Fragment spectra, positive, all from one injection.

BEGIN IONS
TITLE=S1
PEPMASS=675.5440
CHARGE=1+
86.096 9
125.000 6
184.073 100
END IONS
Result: [M+H]+ of SM 32:1;O2, C37H75N2O6P (rule-based lipid annotation). Elutes at 1046 s. Energy setting: 32.
Peak assignments: 184.073 C5H15NO4P+; 125.000 C2H6O4P+; 86.096 C5H12N+

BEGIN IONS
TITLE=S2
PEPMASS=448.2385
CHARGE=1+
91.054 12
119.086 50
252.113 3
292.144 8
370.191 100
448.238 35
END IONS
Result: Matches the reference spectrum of 2-(2H-Benzotriazol-2-yl)-4,6-bis(1-methyl-1-phenylethyl)phenol. Formula C30H29N3O, ion [M+H]+, structure CC(C)(c1ccccc1)c1cc(-n2nc3ccccc3n2)c(O)c(C(C)(C)c2ccccc2)c1. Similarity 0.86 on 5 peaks. Elutes at 1042 s. Energy setting: 32.
Peak assignments: 448.238 precursor; 370.191 C24H24N3O+ (loss of C6H6); 292.144 C18H18N3O+ (loss of C12H12); 252.113 C15H14N3O+ (loss of C15H16); 119.086 C9H11+ (*C(C)(C)c1ccccc1); 91.054 C7H7+

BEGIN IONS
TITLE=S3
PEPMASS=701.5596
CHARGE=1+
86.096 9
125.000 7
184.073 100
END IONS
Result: SM 34:2;O2, C39H77N2O6P, [M+H]+; sphingomyelin by its class-specific fragments. Sum composition; the individual chains are not resolved. Elutes at 1053 s. Energy setting: 32.
Peak assignments: 184.073 C5H15NO4P+; 125.000 C2H6O4P+; 86.096 C5H12N+

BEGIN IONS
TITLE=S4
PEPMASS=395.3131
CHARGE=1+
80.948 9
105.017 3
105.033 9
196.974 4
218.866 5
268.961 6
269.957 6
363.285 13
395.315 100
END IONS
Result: Not annotated. Elutes at 1034 s. Energy setting: 32.

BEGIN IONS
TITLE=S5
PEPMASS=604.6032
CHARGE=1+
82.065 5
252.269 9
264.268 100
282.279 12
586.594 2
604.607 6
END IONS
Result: Lipid: Cer 18:1;O2/22:0 (C40H79NO3, [M+H-H2O]+). Double-bond positions are not determined. Elutes at 1054 s. Energy setting: 32.
Peak assignments: 604.607 precursor; 282.279 C18H36NO+; 264.268 C18H34N+; 252.269 C17H34N+; 82.065 C5H8N+

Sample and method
Organism: Homo sapiens
Mass spectrometer: Thermo Q Exactive HF-X Orbitrap
Preparation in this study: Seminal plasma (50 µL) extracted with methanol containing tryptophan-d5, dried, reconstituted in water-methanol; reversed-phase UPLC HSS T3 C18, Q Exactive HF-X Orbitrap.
Sample: birth outcome: Not-live birth; material: seminal plasma; clinical group: low semen quality; chromatography: Reversed phase; Acquity UPLC HSS T3 C18 (100 x 2.1mm, 1.8um); seminal quality: LSQ
Project: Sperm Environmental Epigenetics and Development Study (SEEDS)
